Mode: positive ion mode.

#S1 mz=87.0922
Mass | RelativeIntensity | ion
59.061 | 2 | C2H7N2+ loss of C2H4
70.066 | 52 | C4H8N+ loss of NH3
87.092 | 100 | precursor
Annotation: C4H11N2+; most likely C4H10N2 as [M+H]+. No structure assigned. Estimated probability 0.95. RT 15.9 min.
Ranked candidates for C4H10N2 [M+H]+: Piperazine, C1CNCCN1, p=32% | pyrrolidin-3-amine, NC1CCNC1, p=20% | something else, p=48%

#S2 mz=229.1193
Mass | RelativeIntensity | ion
110.072 | 9 | C5H8N3+
146.072 | 10 | C8H8N3+ loss of C3H5N3
147.066 | 26 | C7H7N4+ loss of C4H6N2
150.091 | 6 | C7H10N4+•
161.083 | 19 | C8H9N4+ loss of C3H4N2
167.891 | 5 | 
187.098 | 17 | C10H11N4+ loss of CH2N2
188.093 | 42 | C9H10N5+ loss of C2H3N
189.101 | 14 | C9H11N5+•
202.109 | 18 | C10H12N5+ loss of HCN
212.093 | 12 | 
217.017 | 13 | 
229.120 | 100 | precursor
Annotation: The ion is C11H13N6+. This ion alone may not settle the call. Estimated probability 0.94. RT 18.0 min.

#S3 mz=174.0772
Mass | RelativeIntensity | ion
65.027 | 8 | 
68.038 | 5 | 
87.056 | 3 | 
92.037 | 32 | C5H4N2+•
106.053 | 7 | 
108.056 | 3 | 
111.056 | 14 | 
120.056 | 4 | C6H6N3+ loss of C2H2N2
121.063 | 4 | 
132.056 | 13 | C7H6N3+ loss of CH2N2
133.051 | 28 | C6H5N4+ loss of C2H3N
133.064 | 100 | C7H7N3+•
134.071 | 14 | C7H8N3+ loss of CN2
147.067 | 17 | C7H7N4+ loss of HCN
147.079 | 6 | 
159.066 | 7 | 
169.035 | 4 | 
174.078 | 52 | precursor
Annotation: The ion is C8H8N5+. Estimated probability 0.97. RT 23.0 min.

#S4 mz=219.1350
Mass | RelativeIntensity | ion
70.066 | 6 | C4H8N+
72.045 | 7 | 
95.061 | 6 | C5H7N2+
96.996 | 5 | 
110.072 | 25 | C5H8N3+
111.092 | 5 | C6H11N2+
112.087 | 6 | C5H10N3+
135.067 | 9 | C6H7N4+ loss of C4H8N2
136.087 | 23 | C7H10N3+ loss of C3H5N3
137.082 | 20 | C6H9N4+ loss of C4H6N2
151.098 | 14 | C7H11N4+ loss of C3H4N2
161.082 | 14 | C8H9N4+ loss of C2H6N2
176.093 | 8 | C8H10N5+ loss of C2H5N
177.113 | 20 | 
178.109 | 33 | C8H12N5+ loss of C2H3N
192.125 | 6 | C9H14N5+ loss of HCN
202.109 | 11 | C10H12N5+ loss of NH3
219.135 | 100 | precursor
Annotation: The ion is C10H15N6+. Estimated probability 0.97. RT 17.7 min.

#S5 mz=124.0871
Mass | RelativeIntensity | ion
54.034 | 2 | C3H4N+ loss of C3H6N2
56.050 | 2 | C3H6N+ loss of C3H4N2
68.945 | 1 | 
69.045 | 2 | C3H5N2+ loss of C3H5N
80.050 | 1 | C5H6N+ loss of CH4N2
81.045 | 16 | C4H5N2+ loss of C2H5N
83.061 | 13 | C4H7N2+ loss of C2H3N
96.069 | 1 | 
97.077 | 5 | 
107.061 | 7 | C6H7N2+ loss of NH3
118.936 | 2 | 
124.087 | 100 | precursor
Annotation: Level 3: related to the [M+H]+ ion of 5-methylcytosine, Cc1cnc(=O)[nH]c1N, with +CH2 -O (-1.9793 Da). 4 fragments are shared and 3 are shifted. So [M+H]+ of C6H9N3. The link is tentative. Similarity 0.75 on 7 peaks. RT 22.9 min.

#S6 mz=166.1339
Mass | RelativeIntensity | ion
83.061 | 13 | C4H7N2+ loss of C5H9N
107.061 | 6 | C6H7N2+ loss of C3H9N
122.072 | 2 | 
123.075 | 4 | 
124.087 | 100 | C6H10N3+ loss of C3H6
125.071 | 6 | 
125.090 | 3 | 
148.087 | 7 | 
166.134 | 8 | precursor
Annotation: C9H16N3+; most likely C9H15N3 as [M+H]+. No structure assigned. Estimated probability 0.97. RT 20.7 min.

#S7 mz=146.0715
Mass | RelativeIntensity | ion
50.958 | 2 | 
52.911 | 2 | 
78.034 | 3 | C5H4N+ loss of C3H4N2
83.042 | 2 | 
90.893 | 2 | 
105.045 | 10 | C6H5N2+ loss of C2H3N
105.128 | 3 | 
106.053 | 5 | C6H6N2+•
111.079 | 4 | 
115.114 | 2 | 
118.967 | 3 | 
119.061 | 21 | C7H7N2+ loss of HCN
121.967 | 10 | 
122.965 | 2 | 
122.970 | 6 | 
128.037 | 2 | 
131.857 | 2 | 
146.071 | 100 | precursor
Annotation: The ion is C8H8N3+. Estimated probability 0.97. RT 21.4 min.

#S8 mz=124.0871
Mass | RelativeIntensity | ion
54.035 | 3 | C3H4N+ loss of C3H6N2
56.050 | 6 | C3H6N+ loss of C3H4N2
58.066 | 1 | 
66.035 | 1 | C4H4N+ loss of C2H6N2
68.050 | 1 | 
69.045 | 1 | C3H5N2+ loss of C3H5N
70.066 | 2 | 
71.079 | 1 | 
80.050 | 5 | C5H6N+ loss of CH4N2
81.045 | 11 | C4H5N2+ loss of C2H5N
82.066 | 2 | 
83.061 | 20 | C4H7N2+ loss of C2H3N
84.069 | 1 | 
95.061 | 1 | 
97.076 | 10 | 
107.061 | 16 | C6H7N2+ loss of NH3
124.087 | 100 | precursor
Annotation: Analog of 5-methylcytosine (Cc1cnc(=O)[nH]c1N); mass difference -1.9793, +CH2 -O. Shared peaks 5, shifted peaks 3. So [M+H]+ of C6H9N3. The link is tentative. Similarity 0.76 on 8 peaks. RT 17.7 min.

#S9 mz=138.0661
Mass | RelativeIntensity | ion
54.035 | 17 | C3H4N+ loss of C3H4N2O
56.050 | 100 | C3H6N+ loss of C3H2N2O
69.045 | 26 | C3H5N2+ loss of C3H3NO
70.066 | 19 | C4H8N+ loss of C2N2O
80.050 | 19 | C5H6N+ loss of CH2N2O
81.045 | 18 | C4H5N2+ loss of C2H3NO
82.066 | 15 | C5H8N+ loss of CN2O
83.061 | 25 | C4H7N2+ loss of C2HNO
95.061 | 29 | C5H7N2+ loss of HNCO
96.056 | 30 | C4H6N3+ loss of C2H2O
96.081 | 11 | 
97.040 | 22 | C4H5N2O+ loss of C2H3N
97.076 | 98 | 
111.056 | 41 | C5H7N2O+ loss of HCN
111.092 | 17 | 
121.076 | 83 | 
128.951 | 19 | 
138.066 | 96 | precursor
Annotation: The ion is C6H8N3O+. Estimated probability 1.00. RT 23.3 min.

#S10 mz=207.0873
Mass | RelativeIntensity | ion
83.061 | 47 | C4H7N2+
95.061 | 20 | C5H7N2+
115.964 | 99 | 
120.056 | 19 | C6H6N3+ loss of C3H5NO2
122.071 | 26 | C6H8N3+ loss of C3H3NO2
123.075 | 17 | 
124.087 | 20 | C6H10N3+ loss of C3HNO2
133.975 | 16 | 
137.082 | 100 | C6H9N4+ loss of C3H2O2
148.087 | 19 | C8H10N3+ loss of CHNO2
156.991 | 15 | 
161.082 | 47 | C8H9N4+ loss of CH2O2
163.098 | 15 | C8H11N4+ loss of CO2
165.077 | 28 | C7H9N4O+ loss of C2H2O
165.114 | 36 | 
165.991 | 14 | 
179.093 | 70 | C8H11N4O+ loss of CO
184.002 | 18 | 
Annotation: The ion is C9H11N4O2+. This ion alone may not settle the call. Estimated probability 0.90. RT 20.4 min.

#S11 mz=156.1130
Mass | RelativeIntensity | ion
56.050 | 4 | C3H6N+
68.050 | 5 | C4H6N+ loss of C3H8N2O
69.045 | 54 | C3H5N2+ loss of C4H9NO
70.066 | 4 | 
73.040 | 4 | C2H5N2O+ loss of C5H9N
84.056 | 28 | C3H6N3+ loss of C4H8O
85.040 | 6 | C3H5N2O+ loss of C4H9N
85.077 | 5 | C4H9N2+ loss of C3H5NO
97.077 | 6 | C5H9N2+ loss of C2H5NO
98.097 | 9 | C6H12N+ loss of CH2N2O
110.072 | 100 | C5H8N3+ loss of C2H6O
112.087 | 3 | 
113.071 | 6 | C5H9N2O+ loss of C2H5N
113.108 | 4 | C6H13N2+ loss of HNCO
114.066 | 8 | C4H8N3O+ loss of C3H6
115.051 | 4 | 
139.123 | 5 | 
156.113 | 10 | precursor
Annotation: The ion is C7H14N3O+. Estimated probability 0.99. RT 19.0 min.

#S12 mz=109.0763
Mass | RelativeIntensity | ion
65.039 | 1 | C5H5+ loss of CH4N2
65.993 | 1 | 
67.030 | 1 | C3H3N2+ loss of C3H6
67.042 | 1 | 
68.050 | 10 | C4H6N+ loss of C2H3N
69.058 | 2 | 
74.998 | 1 | 
77.002 | 4 | 
80.050 | 1 | C5H6N+ loss of CH3N
81.045 | 1 | C4H5N2+ loss of C2H4
82.066 | 6 | C5H8N+ loss of HCN
86.007 | 5 | 
89.009 | 5 | 
92.050 | 2 | C6H6N+ loss of NH3
98.014 | 2 | 
109.076 | 100 | precursor
Annotation: The ion is C6H9N2+. Possibly formed in the source. Estimated probability 0.98. RT 18.3 min.

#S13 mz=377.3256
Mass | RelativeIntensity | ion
70.904 | 7 | 
74.874 | 6 | 
89.060 | 100 | 
90.058 | 6 | 
107.070 | 8 | C4H11O3+
131.136 | 6 | 
133.086 | 48 | 
142.892 | 6 | 
151.096 | 9 | C6H15O4+
153.937 | 6 | 
172.028 | 7 | 
180.049 | 7 | 
195.123 | 72 | C8H19O5+
228.047 | 6 | 
318.812 | 6 | 
Annotation: C21H45O5+; most likely C21H44O5 as [M+H]+. No structure assigned. Estimated probability 0.95. RT 16.4 min.
Ranked candidates for C21H44O5 [M+H]+: 2-[2-[2-(2-tridecoxyethoxy)ethoxy]ethoxy]ethanol, CCCCCCCCCCCCCOCCOCCOCCOCCO, p=46% | 2-[2-[2-[2-(11-methyldodecoxy)ethoxy]ethoxy]ethoxy]ethanol, CC(C)CCCCCCCCCCOCCOCCOCCOCCO, p=3% | something else, p=51%

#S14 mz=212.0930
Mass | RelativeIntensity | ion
70.066 | 6 | 
81.045 | 4 | C4H5N2+
97.076 | 3 | 
113.091 | 3 | 
125.090 | 6 | 
130.041 | 5 | C7H4N3+ loss of C4H6N2
144.056 | 9 | C8H6N3+ loss of C3H4N2
145.064 | 4 | C8H7N3+•
158.071 | 4 | C9H8N3+ loss of C2H2N2
161.082 | 4 | 
170.071 | 5 | C10H8N3+ loss of CH2N2
170.985 | 6 | 
171.066 | 28 | C9H7N4+ loss of C2H3N
172.074 | 14 | C9H8N4+•
185.082 | 20 | C10H9N4+ loss of HCN
189.077 | 5 | 
195.066 | 3 | 
212.093 | 100 | precursor
Annotation: The ion is C11H10N5+. Estimated probability 0.99. RT 22.6 min.

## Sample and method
Mass spectrometer: Q Exactive
Sample: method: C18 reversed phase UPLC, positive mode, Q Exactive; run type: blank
Project: Massive Cotton pos gutcontent faeces
